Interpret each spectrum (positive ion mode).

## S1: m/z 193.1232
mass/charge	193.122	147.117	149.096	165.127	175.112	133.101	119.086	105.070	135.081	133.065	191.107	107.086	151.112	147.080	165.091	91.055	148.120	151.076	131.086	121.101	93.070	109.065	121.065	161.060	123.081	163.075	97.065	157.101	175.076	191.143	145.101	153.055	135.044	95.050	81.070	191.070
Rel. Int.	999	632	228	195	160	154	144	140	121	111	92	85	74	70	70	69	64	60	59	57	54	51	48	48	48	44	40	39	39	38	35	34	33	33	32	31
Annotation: Ion formula C12H17O2+; adduct and structure open. (p = 1.00). RT 6.4 min.
Annotated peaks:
m/z 81.070 C6H9+
m/z 91.055 C7H7+
m/z 93.070 C7H9+
m/z 95.050 C6H7O+
m/z 97.065 C6H9O+
m/z 105.070 C8H9+
m/z 107.086 C8H11+
m/z 109.065 C7H9O+
m/z 119.086 C9H11+
m/z 121.065 C8H9O+
m/z 123.081 C8H11O+
m/z 131.086 C10H11+
m/z 133.065 C9H9O+
m/z 133.101 C10H13+
m/z 135.044 C8H7O2+
m/z 135.081 C9H11O+
m/z 145.101 C11H13+
m/z 147.080 C10H11O+
m/z 147.117 C11H15+
m/z 149.096 C10H13O+
m/z 151.076 C9H11O2+
m/z 151.112 C10H15O+
m/z 157.101 C12H13+
m/z 163.075 C10H11O2+
m/z 165.091 C10H13O2+
m/z 165.127 C11H17O+
m/z 175.112 C12H15O+
m/z 193.122 C12H17O2+ precursor

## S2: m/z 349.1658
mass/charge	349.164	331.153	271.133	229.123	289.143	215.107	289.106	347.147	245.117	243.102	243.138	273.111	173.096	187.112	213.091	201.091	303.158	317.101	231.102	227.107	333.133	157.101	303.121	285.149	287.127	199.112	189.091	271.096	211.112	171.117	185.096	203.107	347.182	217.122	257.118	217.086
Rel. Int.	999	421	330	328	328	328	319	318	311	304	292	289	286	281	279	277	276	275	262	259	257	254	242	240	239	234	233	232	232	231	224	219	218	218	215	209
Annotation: Ion formula C19H25O6+; adduct and structure open. (p = 1.00). RT 6.5 min.
Annotated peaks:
m/z 157.101 C12H13+
m/z 171.117 C13H15+
m/z 173.096 C12H13O+
m/z 185.096 C13H13O+
m/z 187.112 C13H15O+
m/z 189.091 C12H13O2+
m/z 199.112 C14H15O+
m/z 201.091 C13H13O2+
m/z 203.107 C13H15O2+
m/z 211.112 C15H15O+
m/z 213.091 C14H13O2+
m/z 215.107 C14H15O2+
m/z 217.086 C13H13O3+
m/z 217.122 C14H17O2+
m/z 227.107 C15H15O2+
m/z 229.123 C15H17O2+
m/z 231.102 C14H15O3+
m/z 243.102 C15H15O3+
m/z 243.138 C16H19O2+
m/z 245.117 C15H17O3+
m/z 257.118 C16H17O3+
m/z 271.096 C16H15O4+
m/z 271.133 C17H19O3+
m/z 273.111 C16H17O4+
m/z 285.149 C18H21O3+
m/z 287.127 C17H19O4+
m/z 289.106 C16H17O5+
m/z 289.143 C17H21O4+
m/z 303.158 C18H23O4+
m/z 331.153 C19H23O5+
m/z 333.133 C18H21O6+
m/z 349.164 C19H25O6+ precursor

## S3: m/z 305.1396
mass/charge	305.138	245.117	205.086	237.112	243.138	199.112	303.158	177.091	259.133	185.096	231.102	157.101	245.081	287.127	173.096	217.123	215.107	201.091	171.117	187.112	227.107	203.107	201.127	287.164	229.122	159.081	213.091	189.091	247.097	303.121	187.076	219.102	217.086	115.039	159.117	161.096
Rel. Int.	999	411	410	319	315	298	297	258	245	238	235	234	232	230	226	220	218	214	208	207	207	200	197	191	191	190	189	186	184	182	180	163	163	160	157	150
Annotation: Ion formula C17H21O5+; adduct and structure open. (p = 0.99). RT 6.5 min.
Annotated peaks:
m/z 115.039 C5H7O3+
m/z 157.101 C12H13+
m/z 159.081 C11H11O+
m/z 159.117 C12H15+
m/z 161.096 C11H13O+
m/z 171.117 C13H15+
m/z 173.096 C12H13O+
m/z 177.091 C11H13O2+
m/z 185.096 C13H13O+
m/z 187.076 C12H11O2+
m/z 187.112 C13H15O+
m/z 189.091 C12H13O2+
m/z 199.112 C14H15O+
m/z 201.091 C13H13O2+
m/z 201.127 C14H17O+
m/z 203.107 C13H15O2+
m/z 205.086 C12H13O3+
m/z 213.091 C14H13O2+
m/z 215.107 C14H15O2+
m/z 217.086 C13H13O3+
m/z 217.123 C14H17O2+
m/z 219.102 C13H15O3+
m/z 227.107 C15H15O2+
m/z 229.122 C15H17O2+
m/z 231.102 C14H15O3+
m/z 237.112 C13H17O4+
m/z 243.138 C16H19O2+
m/z 245.081 C14H13O4+
m/z 245.117 C15H17O3+
m/z 247.097 C14H15O4+
m/z 259.133 C16H19O3+
m/z 287.127 C17H19O4+
m/z 305.138 C17H21O5+ precursor

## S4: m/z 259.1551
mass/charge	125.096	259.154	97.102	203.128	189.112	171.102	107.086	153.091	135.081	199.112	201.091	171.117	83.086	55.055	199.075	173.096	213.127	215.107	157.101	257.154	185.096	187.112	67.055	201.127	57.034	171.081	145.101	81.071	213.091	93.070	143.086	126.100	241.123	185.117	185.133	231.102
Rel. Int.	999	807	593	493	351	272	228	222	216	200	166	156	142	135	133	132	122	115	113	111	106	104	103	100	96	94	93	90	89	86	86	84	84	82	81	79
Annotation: Ion formula C13H23O5+; adduct and structure open. (p = 0.91). RT 6.5 min.
Annotated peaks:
m/z 55.055 C4H7+
m/z 57.034 C3H5O+
m/z 67.055 C5H7+
m/z 81.071 C6H9+
m/z 83.086 C6H11+
m/z 93.070 C7H9+
m/z 97.102 C7H13+
m/z 107.086 C8H11+
m/z 125.096 C8H13O+
m/z 135.081 C9H11O+
m/z 143.086 C11H11+
m/z 145.101 C11H13+
m/z 153.091 C9H13O2+
m/z 157.101 C12H13+
m/z 171.081 C12H11O+
m/z 171.102 C9H15O3+
m/z 173.096 C12H13O+
m/z 185.117 C10H17O3+
m/z 187.112 C13H15O+
m/z 189.112 C9H17O4+
m/z 203.128 C10H19O4+
m/z 259.154 C13H23O5+ precursor

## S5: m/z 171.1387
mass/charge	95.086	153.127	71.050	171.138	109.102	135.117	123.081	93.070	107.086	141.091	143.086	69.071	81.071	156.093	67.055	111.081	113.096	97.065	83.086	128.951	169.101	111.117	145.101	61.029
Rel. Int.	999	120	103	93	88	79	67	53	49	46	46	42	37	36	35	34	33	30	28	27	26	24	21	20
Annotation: Ion C10H19O2+, likely [M+H]+ of C10H18O2; structure open. (p = 0.93). RT 6.5 min.
Annotated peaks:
m/z 69.071 C5H9+
m/z 71.050 C4H7O+
m/z 93.070 C7H9+
m/z 95.086 C7H11+
m/z 107.086 C8H11+
m/z 109.102 C8H13+
m/z 123.081 C8H11O+
m/z 135.117 C10H15+
m/z 141.091 C8H13O2+
m/z 153.127 C10H17O+
m/z 171.138 C10H19O2+ precursor

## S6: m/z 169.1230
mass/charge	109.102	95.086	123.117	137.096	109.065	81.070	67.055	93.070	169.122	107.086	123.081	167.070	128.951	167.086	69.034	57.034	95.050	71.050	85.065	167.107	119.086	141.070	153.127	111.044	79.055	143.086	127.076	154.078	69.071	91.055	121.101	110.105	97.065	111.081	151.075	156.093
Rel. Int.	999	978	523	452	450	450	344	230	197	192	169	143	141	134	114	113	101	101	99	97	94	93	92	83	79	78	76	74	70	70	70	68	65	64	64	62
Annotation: Ion formula C10H17O2+; adduct and structure open. (p = 1.00). RT 6.5 min.
Annotated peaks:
m/z 57.034 C3H5O+
m/z 67.055 C5H7+
m/z 69.034 C4H5O+
m/z 69.071 C5H9+
m/z 71.050 C4H7O+
m/z 79.055 C6H7+
m/z 81.070 C6H9+
m/z 85.065 C5H9O+
m/z 91.055 C7H7+
m/z 93.070 C7H9+
m/z 95.050 C6H7O+
m/z 95.086 C7H11+
m/z 97.065 C6H9O+
m/z 107.086 C8H11+
m/z 109.065 C7H9O+
m/z 109.102 C8H13+
m/z 111.044 C6H7O2+
m/z 111.081 C7H11O+
m/z 119.086 C9H11+
m/z 123.081 C8H11O+
m/z 123.117 C9H15+
m/z 127.076 C7H11O2+
m/z 137.096 C9H13O+
m/z 169.122 C10H17O2+ precursor

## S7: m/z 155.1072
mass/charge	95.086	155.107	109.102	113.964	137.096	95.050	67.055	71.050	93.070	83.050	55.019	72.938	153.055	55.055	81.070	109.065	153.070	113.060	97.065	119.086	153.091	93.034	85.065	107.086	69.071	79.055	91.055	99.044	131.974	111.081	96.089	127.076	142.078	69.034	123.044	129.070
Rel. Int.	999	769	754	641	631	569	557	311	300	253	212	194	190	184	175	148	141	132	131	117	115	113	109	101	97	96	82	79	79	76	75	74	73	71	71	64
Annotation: Ion formula C9H15O2+; adduct and structure open. (p = 1.00). RT 6.5 min.
Annotated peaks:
m/z 55.019 C3H3O+
m/z 55.055 C4H7+
m/z 67.055 C5H7+
m/z 69.034 C4H5O+
m/z 69.071 C5H9+
m/z 71.050 C4H7O+
m/z 79.055 C6H7+
m/z 81.070 C6H9+
m/z 83.050 C5H7O+
m/z 85.065 C5H9O+
m/z 91.055 C7H7+
m/z 93.034 C6H5O+
m/z 93.070 C7H9+
m/z 95.050 C6H7O+
m/z 95.086 C7H11+
m/z 97.065 C6H9O+
m/z 99.044 C5H7O2+
m/z 107.086 C8H11+
m/z 109.065 C7H9O+
m/z 109.102 C8H13+
m/z 111.081 C7H11O+
m/z 113.060 C6H9O2+
m/z 119.086 C9H11+
m/z 127.076 C7H11O2+
m/z 137.096 C9H13O+
m/z 155.107 C9H15O2+ precursor

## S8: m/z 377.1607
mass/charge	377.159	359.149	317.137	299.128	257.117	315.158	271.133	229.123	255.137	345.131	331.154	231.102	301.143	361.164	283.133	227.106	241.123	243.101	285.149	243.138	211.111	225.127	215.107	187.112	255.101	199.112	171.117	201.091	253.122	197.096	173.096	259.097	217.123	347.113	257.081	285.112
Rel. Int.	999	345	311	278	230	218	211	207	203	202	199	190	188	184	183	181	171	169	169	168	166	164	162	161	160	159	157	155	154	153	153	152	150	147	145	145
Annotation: Ion formula C20H25O7+; adduct and structure open. (p = 0.99). RT 6.5 min.
Annotated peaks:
m/z 171.117 C13H15+
m/z 173.096 C12H13O+
m/z 187.112 C13H15O+
m/z 197.096 C14H13O+
m/z 199.112 C14H15O+
m/z 201.091 C13H13O2+
m/z 211.111 C15H15O+
m/z 215.107 C14H15O2+
m/z 217.123 C14H17O2+
m/z 225.127 C16H17O+
m/z 227.106 C15H15O2+
m/z 229.123 C15H17O2+
m/z 231.102 C14H15O3+
m/z 241.123 C16H17O2+
m/z 243.101 C15H15O3+
m/z 243.138 C16H19O2+
m/z 253.122 C17H17O2+
m/z 255.101 C16H15O3+
m/z 255.137 C17H19O2+
m/z 257.081 C15H13O4+
m/z 257.117 C16H17O3+
m/z 259.097 C15H15O4+
m/z 271.133 C17H19O3+
m/z 283.133 C18H19O3+
m/z 285.112 C17H17O4+
m/z 285.149 C18H21O3+
m/z 299.128 C18H19O4+
m/z 301.143 C18H21O4+
m/z 315.158 C19H23O4+
m/z 317.137 C18H21O5+
m/z 331.154 C19H23O5+
m/z 347.113 C18H19O7+
m/z 359.149 C20H23O6+
m/z 377.159 C20H25O7+ precursor

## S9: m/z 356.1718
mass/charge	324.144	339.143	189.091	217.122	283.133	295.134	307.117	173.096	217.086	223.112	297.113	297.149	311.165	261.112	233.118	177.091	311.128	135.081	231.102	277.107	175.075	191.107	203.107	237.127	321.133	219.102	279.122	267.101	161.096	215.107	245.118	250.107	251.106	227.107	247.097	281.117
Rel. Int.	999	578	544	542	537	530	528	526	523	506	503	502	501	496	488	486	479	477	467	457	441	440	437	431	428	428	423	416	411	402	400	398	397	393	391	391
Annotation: Ion formula C17H26NO7+; adduct and structure open. (p = 0.95). RT 6.6 min.
Annotated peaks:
m/z 135.081 C9H11O+
m/z 161.096 C11H13O+
m/z 173.096 C12H13O+
m/z 175.075 C11H11O2+
m/z 177.091 C11H13O2+
m/z 189.091 C12H13O2+
m/z 191.107 C12H15O2+
m/z 203.107 C13H15O2+
m/z 215.107 C14H15O2+
m/z 217.122 C14H17O2+
m/z 219.102 C13H15O3+
m/z 223.112 C16H15O+
m/z 227.107 C15H15O2+
m/z 231.102 C14H15O3+
m/z 233.118 C14H17O3+
m/z 245.118 C15H17O3+
m/z 247.097 C14H15O4+
m/z 250.107 C13H16NO4+
m/z 261.112 C15H17O4+
m/z 267.101 C17H15O3+
m/z 277.107 C15H17O5+
m/z 279.122 C15H19O5+
m/z 307.117 C16H19O6+
m/z 321.133 C17H21O6+
m/z 324.144 C16H22NO6+
m/z 339.143 C17H23O7+

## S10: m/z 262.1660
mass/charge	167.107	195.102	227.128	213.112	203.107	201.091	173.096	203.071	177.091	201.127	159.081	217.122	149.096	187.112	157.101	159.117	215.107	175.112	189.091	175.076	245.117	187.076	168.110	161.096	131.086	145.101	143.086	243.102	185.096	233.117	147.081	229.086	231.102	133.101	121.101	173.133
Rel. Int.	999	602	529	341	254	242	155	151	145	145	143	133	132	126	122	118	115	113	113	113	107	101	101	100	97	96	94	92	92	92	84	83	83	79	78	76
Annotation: Ion C12H24NO5+, likely [M+NH4]+ of C12H20O5; structure open. (p = 1.00). RT 6.6 min.
Annotated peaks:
m/z 131.086 C10H11+
m/z 133.101 C10H13+
m/z 143.086 C11H11+
m/z 145.101 C11H13+
m/z 147.081 C10H11O+
m/z 149.096 C10H13O+
m/z 159.081 C11H11O+
m/z 161.096 C11H13O+
m/z 167.107 C10H15O2+
m/z 173.096 C12H13O+
m/z 177.091 C11H13O2+
m/z 195.102 C11H15O3+
m/z 213.112 C11H17O4+
m/z 227.128 C12H19O4+

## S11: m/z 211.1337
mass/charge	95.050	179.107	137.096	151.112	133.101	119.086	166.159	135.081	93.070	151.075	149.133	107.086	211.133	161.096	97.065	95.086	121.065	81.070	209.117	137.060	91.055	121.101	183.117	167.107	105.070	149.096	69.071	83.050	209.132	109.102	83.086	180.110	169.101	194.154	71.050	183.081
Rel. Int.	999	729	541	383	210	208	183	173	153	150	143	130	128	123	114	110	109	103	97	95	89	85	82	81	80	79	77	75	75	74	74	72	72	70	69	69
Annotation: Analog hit: Methyl jasmonate | CCC=CCC1C(=O)CCC1CC(=O)OC | [M+H]+ | delta -14.0157 | -CH2. (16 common, 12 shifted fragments) That gives C12H18O3 ([M+H]+). The scaffold is a hypothesis. RT 6.6 min.
Annotated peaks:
m/z 69.071 C5H9+
m/z 71.050 C4H7O+
m/z 81.070 C6H9+
m/z 83.050 C5H7O+
m/z 83.086 C6H11+
m/z 91.055 C7H7+
m/z 93.070 C7H9+
m/z 95.050 C6H7O+
m/z 95.086 C7H11+
m/z 97.065 C6H9O+
m/z 105.070 C8H9+
m/z 107.086 C8H11+
m/z 109.102 C8H13+
m/z 119.086 C9H11+
m/z 133.101 C10H13+
m/z 135.081 C9H11O+
m/z 137.060 C8H9O2+
m/z 137.096 C9H13O+
m/z 149.096 C10H13O+
m/z 149.133 C11H17+
m/z 151.075 C9H11O2+
m/z 151.112 C10H15O+
m/z 161.096 C11H13O+
m/z 179.107 C11H15O2+
m/z 211.133 C12H19O3+ precursor

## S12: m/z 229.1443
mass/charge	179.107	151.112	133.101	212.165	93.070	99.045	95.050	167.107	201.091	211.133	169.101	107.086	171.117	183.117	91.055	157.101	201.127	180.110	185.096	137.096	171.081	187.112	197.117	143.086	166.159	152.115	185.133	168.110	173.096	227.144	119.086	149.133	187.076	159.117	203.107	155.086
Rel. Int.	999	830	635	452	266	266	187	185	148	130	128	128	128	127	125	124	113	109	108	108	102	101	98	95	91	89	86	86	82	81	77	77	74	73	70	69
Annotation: Ion C12H21O4+, likely [M+H]+ of C12H20O4; structure open. (p = 0.91). RT 6.6 min.
Annotated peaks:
m/z 91.055 C7H7+
m/z 93.070 C7H9+
m/z 95.050 C6H7O+
m/z 99.045 C5H7O2+
m/z 107.086 C8H11+
m/z 119.086 C9H11+
m/z 133.101 C10H13+
m/z 137.096 C9H13O+
m/z 143.086 C11H11+
m/z 149.133 C11H17+
m/z 151.112 C10H15O+
m/z 157.101 C12H13+
m/z 167.107 C10H15O2+
m/z 179.107 C11H15O2+
m/z 197.117 C11H17O3+
m/z 211.133 C12H19O3+

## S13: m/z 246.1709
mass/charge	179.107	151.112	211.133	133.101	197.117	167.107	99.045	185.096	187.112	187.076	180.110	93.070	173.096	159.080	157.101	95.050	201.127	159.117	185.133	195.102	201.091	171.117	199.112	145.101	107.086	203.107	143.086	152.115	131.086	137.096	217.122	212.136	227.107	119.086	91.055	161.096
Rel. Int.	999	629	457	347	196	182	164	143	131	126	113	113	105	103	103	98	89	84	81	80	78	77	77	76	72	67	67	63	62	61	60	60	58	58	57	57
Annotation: Ion C12H24NO4+, likely [M+NH4]+ of C12H20O4; structure open. (p = 0.97). RT 6.6 min.
Annotated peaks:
m/z 91.055 C7H7+
m/z 93.070 C7H9+
m/z 95.050 C6H7O+
m/z 99.045 C5H7O2+
m/z 107.086 C8H11+
m/z 119.086 C9H11+
m/z 131.086 C10H11+
m/z 133.101 C10H13+
m/z 137.096 C9H13O+
m/z 143.086 C11H11+
m/z 145.101 C11H13+
m/z 151.112 C10H15O+
m/z 157.101 C12H13+
m/z 161.096 C11H13O+
m/z 167.107 C10H15O2+
m/z 179.107 C11H15O2+
m/z 197.117 C11H17O3+
m/z 211.133 C12H19O3+

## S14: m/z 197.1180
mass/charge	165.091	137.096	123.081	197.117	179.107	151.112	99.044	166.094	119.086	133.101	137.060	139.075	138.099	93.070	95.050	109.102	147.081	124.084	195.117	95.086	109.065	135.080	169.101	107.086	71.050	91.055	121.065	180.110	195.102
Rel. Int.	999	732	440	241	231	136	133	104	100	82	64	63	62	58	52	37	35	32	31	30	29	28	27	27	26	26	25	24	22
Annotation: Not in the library, but it fragments like Methyl jasmonate (CCC=CCC1C(=O)CCC1CC(=O)OC) offset by -28.0313 = -C2H4. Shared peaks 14, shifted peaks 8. So [M+H]+ of C11H16O3. Treat the relationship as a lead only. May be an in-source fragment of S13. RT 6.6 min.
Annotated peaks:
m/z 91.055 C7H7+
m/z 93.070 C7H9+
m/z 95.050 C6H7O+
m/z 95.086 C7H11+
m/z 107.086 C8H11+
m/z 109.065 C7H9O+
m/z 109.102 C8H13+
m/z 119.086 C9H11+
m/z 121.065 C8H9O+
m/z 123.081 C8H11O+
m/z 133.101 C10H13+
m/z 137.060 C8H9O2+
m/z 137.096 C9H13O+
m/z 147.081 C10H11O+
m/z 151.112 C10H15O+
m/z 165.091 C10H13O2+
m/z 179.107 C11H15O2+
m/z 197.117 C11H17O3+ precursor

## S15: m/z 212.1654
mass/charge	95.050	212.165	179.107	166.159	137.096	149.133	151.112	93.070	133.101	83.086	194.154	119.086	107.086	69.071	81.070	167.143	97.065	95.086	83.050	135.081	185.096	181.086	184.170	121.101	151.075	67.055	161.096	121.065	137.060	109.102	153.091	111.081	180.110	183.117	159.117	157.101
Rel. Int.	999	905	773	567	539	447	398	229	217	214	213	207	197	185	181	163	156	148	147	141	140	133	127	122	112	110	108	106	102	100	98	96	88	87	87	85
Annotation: Ion formula C12H22NO2+; adduct and structure open. (p = 0.98). RT 6.6 min.
Annotated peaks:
m/z 67.055 C5H7+
m/z 69.071 C5H9+
m/z 81.070 C6H9+
m/z 83.050 C5H7O+
m/z 83.086 C6H11+
m/z 93.070 C7H9+
m/z 95.050 C6H7O+
m/z 95.086 C7H11+
m/z 97.065 C6H9O+
m/z 107.086 C8H11+
m/z 109.102 C8H13+
m/z 111.081 C7H11O+
m/z 119.086 C9H11+
m/z 133.101 C10H13+
m/z 135.081 C9H11O+
m/z 137.096 C9H13O+
m/z 149.133 C11H17+
m/z 151.112 C10H15O+
m/z 153.091 C9H13O2+
m/z 159.117 C12H15+
m/z 166.159 C11H20N+
m/z 167.143 C11H19O+
m/z 184.170 C11H22NO+
m/z 194.154 C12H20NO+
m/z 212.165 C12H22NO2+ precursor

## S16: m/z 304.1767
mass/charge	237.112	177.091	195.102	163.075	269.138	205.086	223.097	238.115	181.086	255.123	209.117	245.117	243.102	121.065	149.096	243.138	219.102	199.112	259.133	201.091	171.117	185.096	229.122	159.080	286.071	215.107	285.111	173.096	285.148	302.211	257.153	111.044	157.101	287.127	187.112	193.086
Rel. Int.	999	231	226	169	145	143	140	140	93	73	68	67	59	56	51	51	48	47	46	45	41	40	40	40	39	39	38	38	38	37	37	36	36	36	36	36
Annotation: Ion C14H26NO6+, likely [M+NH4]+ of C14H22O6; structure open. (p = 0.99). RT 6.6 min.
Annotated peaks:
m/z 121.065 C8H9O+
m/z 149.096 C10H13O+
m/z 163.075 C10H11O2+
m/z 171.117 C13H15+
m/z 177.091 C11H13O2+
m/z 185.096 C13H13O+
m/z 195.102 C11H15O3+
m/z 201.091 C13H13O2+
m/z 205.086 C12H13O3+
m/z 209.117 C12H17O3+
m/z 219.102 C13H15O3+
m/z 223.097 C12H15O4+
m/z 237.112 C13H17O4+
m/z 255.123 C13H19O5+
m/z 269.138 C14H21O5+

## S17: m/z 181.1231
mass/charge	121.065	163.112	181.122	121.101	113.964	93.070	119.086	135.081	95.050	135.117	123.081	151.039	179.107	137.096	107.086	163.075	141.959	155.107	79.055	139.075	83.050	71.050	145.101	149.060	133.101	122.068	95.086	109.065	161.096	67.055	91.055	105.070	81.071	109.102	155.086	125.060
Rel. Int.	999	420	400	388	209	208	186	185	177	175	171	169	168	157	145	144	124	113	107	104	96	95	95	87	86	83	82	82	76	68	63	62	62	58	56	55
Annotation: Ion formula C11H17O2+; adduct and structure open. (p = 1.00). RT 6.6 min.
Annotated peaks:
m/z 67.055 C5H7+
m/z 71.050 C4H7O+
m/z 79.055 C6H7+
m/z 81.071 C6H9+
m/z 83.050 C5H7O+
m/z 91.055 C7H7+
m/z 93.070 C7H9+
m/z 95.050 C6H7O+
m/z 95.086 C7H11+
m/z 105.070 C8H9+
m/z 107.086 C8H11+
m/z 109.065 C7H9O+
m/z 109.102 C8H13+
m/z 119.086 C9H11+
m/z 121.065 C8H9O+
m/z 123.081 C8H11O+
m/z 125.060 C7H9O2+
m/z 133.101 C10H13+
m/z 135.081 C9H11O+
m/z 135.117 C10H15+
m/z 137.096 C9H13O+
m/z 139.075 C8H11O2+
m/z 145.101 C11H13+
m/z 155.107 C9H15O2+
m/z 163.112 C11H15O+
m/z 181.122 C11H17O2+ precursor

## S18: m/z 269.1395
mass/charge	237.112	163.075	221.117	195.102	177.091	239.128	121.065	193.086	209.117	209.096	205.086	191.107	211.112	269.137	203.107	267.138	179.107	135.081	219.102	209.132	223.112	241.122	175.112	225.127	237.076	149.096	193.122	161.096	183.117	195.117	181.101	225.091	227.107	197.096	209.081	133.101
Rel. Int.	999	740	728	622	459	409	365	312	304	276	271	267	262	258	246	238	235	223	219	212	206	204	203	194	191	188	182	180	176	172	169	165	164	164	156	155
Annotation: Ion formula C14H21O5+; adduct and structure open. (p = 0.98). RT 6.6 min.
Annotated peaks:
m/z 121.065 C8H9O+
m/z 133.101 C10H13+
m/z 135.081 C9H11O+
m/z 149.096 C10H13O+
m/z 161.096 C11H13O+
m/z 163.075 C10H11O2+
m/z 175.112 C12H15O+
m/z 177.091 C11H13O2+
m/z 179.107 C11H15O2+
m/z 191.107 C12H15O2+
m/z 193.086 C11H13O3+
m/z 193.122 C12H17O2+
m/z 195.102 C11H15O3+
m/z 197.096 C14H13O+
m/z 203.107 C13H15O2+
m/z 205.086 C12H13O3+
m/z 209.081 C11H13O4+
m/z 209.117 C12H17O3+
m/z 219.102 C13H15O3+
m/z 221.117 C13H17O3+
m/z 237.112 C13H17O4+
m/z 239.128 C13H19O4+
m/z 269.137 C14H21O5+ precursor

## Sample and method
Listed for the study as a whole: Synechococcus, environmental samples
Acquired on: Q Exactive HF-X
Preparation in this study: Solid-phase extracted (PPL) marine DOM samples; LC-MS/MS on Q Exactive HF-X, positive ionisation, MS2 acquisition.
Method: positive mode, MS2, Q Exactive HF-X
Study: DOM Interlab-LCMS 2021 - lab 18
MassIVE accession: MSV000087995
